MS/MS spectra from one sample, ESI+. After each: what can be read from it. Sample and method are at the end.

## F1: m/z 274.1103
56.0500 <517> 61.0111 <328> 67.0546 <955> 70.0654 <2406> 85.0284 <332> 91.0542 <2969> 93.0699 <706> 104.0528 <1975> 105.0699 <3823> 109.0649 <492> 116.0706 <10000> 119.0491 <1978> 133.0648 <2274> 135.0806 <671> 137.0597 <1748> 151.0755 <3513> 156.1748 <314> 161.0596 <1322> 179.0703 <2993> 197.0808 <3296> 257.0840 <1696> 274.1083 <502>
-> Ion formula probably C12H20NO4S+. Confidence 0.73. RT 2.3 min.
Annotated peaks: 56.0500 C3H6N+; 67.0546 C5H7+; 70.0654 C4H8N+; 91.0542 C7H7+; 93.0699 C7H9+; 104.0528 C4H10NS+; 105.0699 C8H9+; 109.0649 C7H9O+; 116.0706 C5H10NO2+; 119.0491 C8H7O+; 133.0648 C9H9O+; 135.0806 C9H11O+; 137.0597 C8H9O2+; 151.0755 C9H11O2+; 161.0596 C10H9O2+; 179.0703 C10H11O3+; 197.0808 C10H13O4+; 257.0840 C12H17O4S+; 274.1083 C12H20NO4S+ precursor

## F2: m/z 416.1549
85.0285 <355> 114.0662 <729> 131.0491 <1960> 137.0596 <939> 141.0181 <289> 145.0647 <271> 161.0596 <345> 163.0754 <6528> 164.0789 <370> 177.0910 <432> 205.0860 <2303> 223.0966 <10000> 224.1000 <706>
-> C18H26NO10+; most likely C18H22O10 as [M+NH4]+. No structure assigned. Likely class: Organooxygen compounds. Confidence 0.99. RT 2.3 min.
Annotated peaks: 131.0491 C9H7O+; 137.0596 C8H9O2+; 163.0754 C10H11O2+; 177.0910 C11H13O2+; 205.0860 C12H13O3+; 223.0966 C12H15O4+
Possible structures for C18H22O10 [M+NH4]+ (probability): COc1cc(CC2CCC(=O)O2)ccc1OC1OC(C(=O)O)C(O)C(O)C1O (25%); COc1ccc(CC2CCC(=O)O2)cc1OC1OC(C(=O)O)C(O)C(O)C1O (7%); other (68%)

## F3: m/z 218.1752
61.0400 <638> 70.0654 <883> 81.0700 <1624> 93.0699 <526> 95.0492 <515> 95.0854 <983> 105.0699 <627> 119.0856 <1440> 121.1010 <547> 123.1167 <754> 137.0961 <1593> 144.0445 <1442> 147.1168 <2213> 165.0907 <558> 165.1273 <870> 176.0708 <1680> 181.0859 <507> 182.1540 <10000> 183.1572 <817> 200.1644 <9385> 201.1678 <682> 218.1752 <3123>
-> C11H24NO3+; most likely C11H23NO3 as [M+H]+. No structure assigned. Confidence 0.84. RT 2.3 min.
Annotated peaks: 70.0654 C4H8N+; 81.0700 C6H9+; 93.0699 C7H9+; 95.0492 C6H7O+; 95.0854 C7H11+; 105.0699 C8H9+; 119.0856 C9H11+; 121.1010 C9H13+; 123.1167 C9H15+; 137.0961 C9H13O+; 147.1168 C11H15+; 165.1273 C11H17O+; 182.1540 C11H20NO+; 200.1644 C11H22NO2+; 218.1752 C11H24NO3+ precursor
Possible structures for C11H23NO3 [M+H]+ (probability): 11-amino-10-hydroxyundecanoic acid, NCC(O)CCCCCCCCC(=O)O (15%); 11-amino-6-hydroxyundecanoic acid, NCCCCCC(O)CCCCC(=O)O (7%); other (78%)

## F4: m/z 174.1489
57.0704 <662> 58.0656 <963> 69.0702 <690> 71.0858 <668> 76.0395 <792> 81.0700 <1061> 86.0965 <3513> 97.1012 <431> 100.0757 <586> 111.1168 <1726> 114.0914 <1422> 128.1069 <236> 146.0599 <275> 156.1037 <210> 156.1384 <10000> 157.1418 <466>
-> C9H20NO2+; most likely C9H19NO2 as [M+H]+. No structure assigned. Confidence 0.85. RT 2.3 min.
Annotated peaks: 57.0704 C4H9+; 58.0656 C3H8N+; 69.0702 C5H9+; 71.0858 C5H11+; 76.0395 C2H6NO2+; 81.0700 C6H9+; 86.0965 C5H12N+; 97.1012 C7H13+; 100.0757 C5H10NO+; 111.1168 C8H15+; 114.0914 C6H12NO+; 156.1384 C9H18NO+

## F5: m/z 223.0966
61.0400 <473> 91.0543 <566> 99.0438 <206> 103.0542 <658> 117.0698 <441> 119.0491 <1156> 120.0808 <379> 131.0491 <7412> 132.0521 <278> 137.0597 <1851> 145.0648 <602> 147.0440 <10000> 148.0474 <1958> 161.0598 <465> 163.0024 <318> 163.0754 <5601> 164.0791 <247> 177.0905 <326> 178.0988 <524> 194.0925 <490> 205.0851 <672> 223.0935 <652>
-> The ion is C12H15O4+. Confidence 1.00. RT 2.3 min.
Annotated peaks: 91.0543 C7H7+; 103.0542 C8H7+; 117.0698 C9H9+; 119.0491 C8H7O+; 131.0491 C9H7O+; 137.0597 C8H9O2+; 145.0648 C10H9O+; 147.0440 C9H7O2+; 161.0598 C10H9O2+; 163.0754 C10H11O2+; 205.0851 C12H13O3+

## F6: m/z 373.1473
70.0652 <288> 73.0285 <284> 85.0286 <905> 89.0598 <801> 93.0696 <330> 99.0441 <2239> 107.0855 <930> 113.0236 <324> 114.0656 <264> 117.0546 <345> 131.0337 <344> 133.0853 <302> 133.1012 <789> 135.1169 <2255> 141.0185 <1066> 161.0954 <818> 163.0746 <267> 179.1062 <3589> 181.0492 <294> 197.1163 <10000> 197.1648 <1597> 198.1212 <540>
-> C17H25O9+; most likely C17H24O9 as [M+H]+. No structure assigned. Confidence 0.97. RT 2.4 min.
Annotated peaks: 85.0286 C4H5O2+; 89.0598 C4H9O2+; 99.0441 C5H7O2+; 107.0855 C8H11+; 133.1012 C10H13+; 135.1169 C10H15+; 141.0185 C6H5O4+; 161.0954 C11H13O+; 179.1062 C11H15O2+; 197.1163 C11H17O3+
Possible structures for C17H24O9 [M+H]+ (probability): CC1(C)CC(OC2OC(C(=O)O)C(O)C(O)C2O)CC2(C)OC(=O)C=C12 (in silico) (18%); other (82%)

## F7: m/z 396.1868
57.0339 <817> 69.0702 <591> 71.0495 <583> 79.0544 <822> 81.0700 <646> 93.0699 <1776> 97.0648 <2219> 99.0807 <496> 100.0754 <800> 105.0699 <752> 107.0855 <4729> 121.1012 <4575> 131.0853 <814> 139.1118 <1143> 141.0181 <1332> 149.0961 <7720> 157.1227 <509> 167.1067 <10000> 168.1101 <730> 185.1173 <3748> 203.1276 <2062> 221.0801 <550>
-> C16H30NO10+; most likely C16H26O10 as [M+NH4]+. No structure assigned. Confidence 0.99. RT 2.4 min.
Annotated peaks: 57.0339 C3H5O+; 69.0702 C5H9+; 71.0495 C4H7O+; 79.0544 C6H7+; 81.0700 C6H9+; 93.0699 C7H9+; 97.0648 C6H9O+; 99.0807 C6H11O+; 105.0699 C8H9+; 107.0855 C8H11+; 121.1012 C9H13+; 131.0853 C10H11+; 139.1118 C9H15O+; 141.0181 C6H5O4+; 149.0961 C10H13O+; 157.1227 C9H17O2+; 167.1067 C10H15O2+; 185.1173 C10H17O3+; 203.1276 C10H19O4+

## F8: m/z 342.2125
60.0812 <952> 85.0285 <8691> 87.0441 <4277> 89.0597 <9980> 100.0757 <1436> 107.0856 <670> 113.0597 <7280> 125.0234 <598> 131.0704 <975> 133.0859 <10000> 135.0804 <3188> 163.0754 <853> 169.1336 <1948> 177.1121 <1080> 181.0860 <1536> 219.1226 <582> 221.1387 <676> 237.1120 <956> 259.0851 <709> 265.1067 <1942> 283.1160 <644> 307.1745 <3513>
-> C14H32NO8+; most likely C14H28O8 as [M+NH4]+. No structure assigned. Likely class: Organooxygen compounds. Confidence 0.98. RT 2.5 min.
Annotated peaks: 85.0285 C4H5O2+; 87.0441 C4H7O2+; 89.0597 C4H9O2+; 107.0856 C8H11+; 113.0597 C6H9O2+; 125.0234 C6H5O3+; 131.0704 C6H11O3+; 133.0859 C6H13O3+; 135.0804 C9H11O+; 163.0754 C10H11O2+; 177.1121 C8H17O4+; 181.0860 C10H13O3+; 221.1387 C10H21O5+; 307.1745 C14H27O7+

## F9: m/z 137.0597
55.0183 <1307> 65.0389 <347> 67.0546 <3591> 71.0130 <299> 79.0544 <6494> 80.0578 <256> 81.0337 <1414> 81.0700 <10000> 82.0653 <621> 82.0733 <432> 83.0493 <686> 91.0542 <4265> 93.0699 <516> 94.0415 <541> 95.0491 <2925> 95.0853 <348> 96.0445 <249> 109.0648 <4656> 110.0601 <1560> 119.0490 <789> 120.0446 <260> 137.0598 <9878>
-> The ion is C8H9O2+. Confidence 1.00. RT 2.5 min.
Annotated peaks: 55.0183 C3H3O+; 67.0546 C5H7+; 79.0544 C6H7+; 81.0337 C5H5O+; 81.0700 C6H9+; 83.0493 C5H7O+; 91.0542 C7H7+; 93.0699 C7H9+; 95.0491 C6H7O+; 109.0648 C7H9O+; 119.0490 C8H7O+; 137.0598 C8H9O2+ precursor

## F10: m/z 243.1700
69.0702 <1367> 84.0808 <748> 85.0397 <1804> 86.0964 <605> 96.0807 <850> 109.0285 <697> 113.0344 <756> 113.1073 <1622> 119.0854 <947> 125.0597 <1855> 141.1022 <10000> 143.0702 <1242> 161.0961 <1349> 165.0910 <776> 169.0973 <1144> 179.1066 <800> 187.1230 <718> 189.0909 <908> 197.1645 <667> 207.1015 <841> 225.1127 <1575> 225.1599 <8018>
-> C12H23N2O3+; most likely C12H22N2O3 as [M+H]+. No structure assigned. Confidence 0.98. RT 2.5 min.
Annotated peaks: 69.0702 C5H9+; 84.0808 C5H10N+; 85.0397 C3H5N2O+; 86.0964 C5H12N+; 96.0807 C6H10N+; 109.0285 C6H5O2+; 113.0344 C4H5N2O2+; 113.1073 C6H13N2+; 119.0854 C9H11+; 125.0597 C7H9O2+; 141.1022 C7H13N2O+; 143.0702 C7H11O3+; 161.0961 C11H13O+; 165.0910 C10H13O2+; 169.0973 C8H13N2O2+; 179.1066 C11H15O2+; 197.1645 C11H21N2O+; 225.1599 C12H21N2O2+

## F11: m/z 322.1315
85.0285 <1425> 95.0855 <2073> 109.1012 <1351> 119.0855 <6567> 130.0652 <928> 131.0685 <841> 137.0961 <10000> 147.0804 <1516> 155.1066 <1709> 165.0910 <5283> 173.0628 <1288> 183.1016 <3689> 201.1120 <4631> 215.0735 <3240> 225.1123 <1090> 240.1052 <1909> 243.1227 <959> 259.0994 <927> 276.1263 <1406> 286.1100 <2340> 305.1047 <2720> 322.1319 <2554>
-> C13H24NO6S+; most likely C13H23NO6S as [M+H]+. No structure assigned. Confidence 0.98. RT 2.6 min.
Annotated peaks: 85.0285 C4H5O2+; 95.0855 C7H11+; 109.1012 C8H13+; 119.0855 C9H11+; 130.0652 C9H8N+; 137.0961 C9H13O+; 147.0804 C10H11O+; 155.1066 C9H15O2+; 165.0910 C10H13O2+; 173.0628 C8H13O2S+; 183.1016 C10H15O3+; 201.1120 C10H17O4+; 215.0735 C10H15O3S+; 225.1123 C12H17O4+; 240.1052 C12H18NO2S+; 243.1227 C12H19O5+; 259.0994 C12H19O4S+; 276.1263 C12H22NO4S+; 286.1100 C13H20NO4S+; 305.1047 C13H21O6S+; 322.1319 C13H24NO6S+ precursor
Possible structures for C13H23NO6S [M+H]+ (probability): NC(CSC(CCCCCCC(=O)O)CC(=O)O)C(=O)O (in silico) (11%); other (89%)

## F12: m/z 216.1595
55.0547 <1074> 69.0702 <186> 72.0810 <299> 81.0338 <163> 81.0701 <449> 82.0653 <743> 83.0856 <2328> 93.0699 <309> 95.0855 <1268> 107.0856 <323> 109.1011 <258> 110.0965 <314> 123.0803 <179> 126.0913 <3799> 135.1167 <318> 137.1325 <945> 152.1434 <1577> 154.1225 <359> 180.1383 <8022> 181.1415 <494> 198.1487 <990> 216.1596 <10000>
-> The ion is C11H22NO3+. Confidence 1.00. RT 2.6 min.
Annotated peaks: 55.0547 C4H7+; 81.0701 C6H9+; 82.0653 C5H8N+; 83.0856 C6H11+; 95.0855 C7H11+; 107.0856 C8H11+; 126.0913 C7H12NO+; 137.1325 C10H17+; 152.1434 C10H18N+; 154.1225 C9H16NO+; 180.1383 C11H18NO+; 198.1487 C11H20NO2+; 216.1596 C11H22NO3+ precursor

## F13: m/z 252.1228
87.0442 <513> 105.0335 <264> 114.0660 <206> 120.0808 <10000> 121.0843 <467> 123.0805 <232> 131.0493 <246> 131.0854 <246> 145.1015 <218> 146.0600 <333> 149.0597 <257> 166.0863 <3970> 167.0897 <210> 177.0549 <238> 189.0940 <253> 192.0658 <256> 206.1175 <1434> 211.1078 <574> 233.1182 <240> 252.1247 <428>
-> C13H18NO4+; most likely C13H17NO4 as [M+H]+. No structure assigned. Likely class: Carboxylic acids and derivatives. Confidence 0.97. RT 2.6 min.
Annotated peaks: 87.0442 C4H7O2+; 120.0808 C8H10N+; 166.0863 C9H12NO2+; 206.1175 C12H16NO2+; 252.1247 C13H18NO4+ precursor

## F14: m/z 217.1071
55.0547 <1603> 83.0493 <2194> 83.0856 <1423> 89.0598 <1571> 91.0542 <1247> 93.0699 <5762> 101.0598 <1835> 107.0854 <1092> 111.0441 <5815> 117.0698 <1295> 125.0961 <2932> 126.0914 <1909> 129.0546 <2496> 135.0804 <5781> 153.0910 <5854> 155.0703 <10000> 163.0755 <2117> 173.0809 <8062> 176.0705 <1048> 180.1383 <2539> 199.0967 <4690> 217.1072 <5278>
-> Ion formula probably C10H17O5+. Confidence 0.61. RT 2.7 min.
Annotated peaks: 55.0547 C4H7+; 83.0493 C5H7O+; 83.0856 C6H11+; 89.0598 C4H9O2+; 91.0542 C7H7+; 93.0699 C7H9+; 101.0598 C5H9O2+; 107.0854 C8H11+; 111.0441 C6H7O2+; 117.0698 C9H9+; 125.0961 C8H13O+; 129.0546 C6H9O3+; 135.0804 C9H11O+; 153.0910 C9H13O2+; 155.0703 C8H11O3+; 163.0755 C10H11O2+; 173.0809 C8H13O4+; 199.0967 C10H15O4+; 217.1072 C10H17O5+ precursor

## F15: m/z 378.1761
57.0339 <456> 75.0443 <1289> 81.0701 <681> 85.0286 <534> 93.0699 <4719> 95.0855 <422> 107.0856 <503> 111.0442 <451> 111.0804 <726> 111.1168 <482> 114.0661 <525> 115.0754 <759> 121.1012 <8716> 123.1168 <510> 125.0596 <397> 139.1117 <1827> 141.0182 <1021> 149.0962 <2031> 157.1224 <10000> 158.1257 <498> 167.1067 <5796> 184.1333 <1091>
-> C16H28NO9+; most likely C16H24O9 as [M+NH4]+. No structure assigned. Confidence 0.94. RT 2.7 min.
Annotated peaks: 57.0339 C3H5O+; 75.0443 C3H7O2+; 81.0701 C6H9+; 85.0286 C4H5O2+; 93.0699 C7H9+; 95.0855 C7H11+; 107.0856 C8H11+; 111.0442 C6H7O2+; 111.0804 C7H11O+; 111.1168 C8H15+; 115.0754 C6H11O2+; 121.1012 C9H13+; 123.1168 C9H15+; 139.1117 C9H15O+; 141.0182 C6H5O4+; 149.0962 C10H13O+; 157.1224 C9H17O2+; 167.1067 C10H15O2+; 184.1333 C10H18NO2+

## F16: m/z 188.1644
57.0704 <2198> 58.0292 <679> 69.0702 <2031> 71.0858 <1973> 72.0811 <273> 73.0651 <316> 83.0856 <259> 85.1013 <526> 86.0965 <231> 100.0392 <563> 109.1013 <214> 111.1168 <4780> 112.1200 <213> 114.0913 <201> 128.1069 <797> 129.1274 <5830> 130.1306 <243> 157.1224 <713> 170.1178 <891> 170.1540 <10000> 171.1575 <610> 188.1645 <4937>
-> C10H22NO2+; most likely C10H21NO2 as [M+H]+. No structure assigned. Confidence 0.86. RT 2.7 min.
Annotated peaks: 57.0704 C4H9+; 58.0292 C2H4NO+; 69.0702 C5H9+; 71.0858 C5H11+; 85.1013 C6H13+; 111.1168 C8H15+; 128.1069 C7H14NO+; 129.1274 C8H17O+; 157.1224 C9H17O2+; 170.1540 C10H20NO+; 188.1645 C10H22NO2+ precursor

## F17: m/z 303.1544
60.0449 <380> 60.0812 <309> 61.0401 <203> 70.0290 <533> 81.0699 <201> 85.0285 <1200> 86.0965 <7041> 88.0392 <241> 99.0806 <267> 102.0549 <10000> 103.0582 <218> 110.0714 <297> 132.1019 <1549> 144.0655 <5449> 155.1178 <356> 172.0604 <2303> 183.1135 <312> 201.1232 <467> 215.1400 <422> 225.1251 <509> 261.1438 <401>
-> C13H23N2O6+; most likely C13H22N2O6 as [M+H]+. No structure assigned. Likely class: Carboxylic acids and derivatives. Confidence 0.90. RT 2.7 min.
Annotated peaks: 70.0290 C3H4NO+; 85.0285 C4H5O2+; 86.0965 C5H12N+; 102.0549 C4H8NO2+; 132.1019 C6H14NO2+; 144.0655 C6H10NO3+; 172.0604 C7H10NO4+; 201.1232 C9H17N2O3+; 261.1438 C11H21N2O5+

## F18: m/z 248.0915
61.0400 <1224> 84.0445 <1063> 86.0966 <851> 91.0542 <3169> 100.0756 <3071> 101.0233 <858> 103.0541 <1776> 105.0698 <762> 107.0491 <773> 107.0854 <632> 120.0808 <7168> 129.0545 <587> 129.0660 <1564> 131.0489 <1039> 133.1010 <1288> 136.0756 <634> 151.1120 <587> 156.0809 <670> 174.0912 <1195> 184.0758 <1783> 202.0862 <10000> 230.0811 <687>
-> The ion is C13H14NO4+. Confidence 0.99. RT 2.7 min.
Annotated peaks: 84.0445 C4H6NO+; 91.0542 C7H7+; 100.0756 C5H10NO+; 101.0233 C4H5O3+; 103.0541 C8H7+; 105.0698 C8H9+; 107.0491 C7H7O+; 107.0854 C8H11+; 120.0808 C8H10N+; 129.0545 C6H9O3+; 131.0489 C9H7O+; 133.1010 C10H13+; 136.0756 C8H10NO+; 156.0809 C11H10N+; 174.0912 C11H12NO+; 184.0758 C12H10NO+; 202.0862 C12H12NO2+; 230.0811 C13H12NO3+
Possible structures (probability): N-succinyl-phenylalanine, O=C(O)CCC(=O)NC(Cc1ccccc1)C(=O)O as [M+H-H2O]+ (9%); O=CC=CC(=O)NC(Cc1ccccc1)C(=O)O as [M+H]+ (in silico) (7%); 2-(2,5-dihydroxypyrrol-1-yl)-3-phenylpropanoic acid, O=C(O)C(Cc1ccccc1)n1c(O)ccc1O as [M+H]+ (3%); other (81%)

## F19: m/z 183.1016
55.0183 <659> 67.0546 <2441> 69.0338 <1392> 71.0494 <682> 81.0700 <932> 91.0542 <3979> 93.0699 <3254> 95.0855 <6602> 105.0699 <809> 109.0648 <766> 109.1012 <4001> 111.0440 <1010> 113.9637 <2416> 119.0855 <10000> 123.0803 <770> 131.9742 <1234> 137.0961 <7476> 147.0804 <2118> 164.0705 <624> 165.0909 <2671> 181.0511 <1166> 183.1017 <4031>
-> The ion is C10H15O3+. Confidence 1.00. RT 2.7 min.
Annotated peaks: 55.0183 C3H3O+; 67.0546 C5H7+; 69.0338 C4H5O+; 71.0494 C4H7O+; 81.0700 C6H9+; 91.0542 C7H7+; 93.0699 C7H9+; 95.0855 C7H11+; 105.0699 C8H9+; 109.0648 C7H9O+; 109.1012 C8H13+; 111.0440 C6H7O2+; 119.0855 C9H11+; 123.0803 C8H11O+; 137.0961 C9H13O+; 147.0804 C10H11O+; 165.0909 C10H13O2+; 183.1017 C10H15O3+ precursor

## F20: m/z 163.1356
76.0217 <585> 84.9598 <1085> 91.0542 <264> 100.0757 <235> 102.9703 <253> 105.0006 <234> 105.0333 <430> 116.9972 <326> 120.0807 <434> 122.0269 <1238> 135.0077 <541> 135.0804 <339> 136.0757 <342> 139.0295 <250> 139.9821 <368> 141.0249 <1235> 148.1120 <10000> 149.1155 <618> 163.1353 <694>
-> Unknown. RT 2.7 min.

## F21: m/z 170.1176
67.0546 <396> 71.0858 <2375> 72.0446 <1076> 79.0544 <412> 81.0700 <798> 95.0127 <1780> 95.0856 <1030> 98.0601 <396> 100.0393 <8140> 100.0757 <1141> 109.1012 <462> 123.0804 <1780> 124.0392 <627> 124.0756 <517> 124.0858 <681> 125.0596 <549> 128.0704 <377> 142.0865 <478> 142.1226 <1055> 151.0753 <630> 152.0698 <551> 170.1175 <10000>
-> The ion is C9H16NO2+. Confidence 0.95. RT 2.7 min.
Annotated peaks: 67.0546 C5H7+; 71.0858 C5H11+; 72.0446 C3H6NO+; 79.0544 C6H7+; 81.0700 C6H9+; 95.0856 C7H11+; 98.0601 C5H8NO+; 100.0393 C4H6NO2+; 100.0757 C5H10NO+; 109.1012 C8H13+; 123.0804 C8H11O+; 124.0756 C7H10NO+; 125.0596 C7H9O2+; 128.0704 C6H10NO2+; 142.0865 C7H12NO2+; 142.1226 C8H16NO+; 170.1175 C9H16NO2+ precursor

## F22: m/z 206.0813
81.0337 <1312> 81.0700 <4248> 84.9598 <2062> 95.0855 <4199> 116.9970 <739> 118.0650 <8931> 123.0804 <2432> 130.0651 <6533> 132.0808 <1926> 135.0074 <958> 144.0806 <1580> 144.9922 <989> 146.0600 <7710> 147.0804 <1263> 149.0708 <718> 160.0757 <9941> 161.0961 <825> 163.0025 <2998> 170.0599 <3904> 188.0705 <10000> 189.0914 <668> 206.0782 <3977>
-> Tentative: Indolelactic acid (C11H11NO3, [M+H]+), O=C(O)C(O)Cc1c[nH]c2ccccc12, or a close isomer. Belongs to Organoheterocyclic compounds > Indoles and derivatives. RT 2.8 min.
Annotated peaks: 118.0650 C8H8N+; 130.0651 C9H8N+; 132.0808 C9H10N+; 144.0806 C10H10N+; 146.0600 C9H8NO+; 160.0757 C10H10NO+; 170.0599 C11H8NO+; 188.0705 C11H10NO2+

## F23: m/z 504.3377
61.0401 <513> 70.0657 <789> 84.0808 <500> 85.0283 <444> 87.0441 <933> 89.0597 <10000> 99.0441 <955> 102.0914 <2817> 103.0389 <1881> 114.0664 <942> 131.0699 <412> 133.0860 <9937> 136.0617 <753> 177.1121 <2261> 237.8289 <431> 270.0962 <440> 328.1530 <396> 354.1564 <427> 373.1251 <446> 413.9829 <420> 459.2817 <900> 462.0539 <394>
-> The ion is C22H50NO11+. Likely class: Organooxygen compounds. Confidence 0.97. RT 2.8 min.
Annotated peaks: 85.0283 C4H5O2+; 87.0441 C4H7O2+; 89.0597 C4H9O2+; 99.0441 C5H7O2+; 103.0389 C4H7O3+; 131.0699 C6H11O3+; 133.0860 C6H13O3+; 177.1121 C8H17O4+; 459.2817 C20H43O11+

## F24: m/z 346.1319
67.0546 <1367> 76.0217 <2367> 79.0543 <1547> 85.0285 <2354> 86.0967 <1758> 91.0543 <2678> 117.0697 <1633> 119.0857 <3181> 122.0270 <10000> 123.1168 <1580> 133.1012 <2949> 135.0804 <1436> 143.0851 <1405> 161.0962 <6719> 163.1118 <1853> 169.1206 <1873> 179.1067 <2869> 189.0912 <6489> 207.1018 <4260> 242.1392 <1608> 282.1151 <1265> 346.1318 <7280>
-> C15H24NO6S+; most likely C15H23NO6S as [M+H]+. No structure assigned. Confidence 0.80. RT 2.8 min.
Annotated peaks: 67.0546 C5H7+; 76.0217 C2H6NS+; 79.0543 C6H7+; 85.0285 C4H5O2+; 86.0967 C5H12N+; 91.0543 C7H7+; 117.0697 C9H9+; 119.0857 C9H11+; 122.0270 C3H8NO2S+; 123.1168 C9H15+; 133.1012 C10H13+; 135.0804 C9H11O+; 143.0851 C11H11+; 161.0962 C11H13O+; 163.1118 C11H15O+; 179.1067 C11H15O2+; 189.0912 C12H13O2+; 207.1018 C12H15O3+; 242.1392 C12H20NO4+; 282.1151 C14H20NO3S+; 346.1318 C15H24NO6S+ precursor

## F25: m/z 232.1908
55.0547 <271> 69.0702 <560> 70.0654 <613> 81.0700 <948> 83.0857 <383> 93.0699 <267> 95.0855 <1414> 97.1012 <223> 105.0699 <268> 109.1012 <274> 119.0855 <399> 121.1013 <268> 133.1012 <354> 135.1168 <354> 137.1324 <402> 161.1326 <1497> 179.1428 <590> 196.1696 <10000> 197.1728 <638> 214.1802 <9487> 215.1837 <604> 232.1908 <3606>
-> C12H26NO3+; most likely C12H25NO3 as [M+H]+. No structure assigned. Confidence 0.82. RT 2.8 min.
Annotated peaks: 69.0702 C5H9+; 70.0654 C4H8N+; 81.0700 C6H9+; 95.0855 C7H11+; 137.1324 C10H17+; 161.1326 C12H17+; 179.1428 C12H19O+; 196.1696 C12H22NO+; 214.1802 C12H24NO2+; 232.1908 C12H26NO3+ precursor

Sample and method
Species: Homo sapiens
Instrument: Q Exactive
Material: urine
Method: C18 RP-UHPLC, positive mode, Q Exactive
Data set: IIN - Seed Urine Data
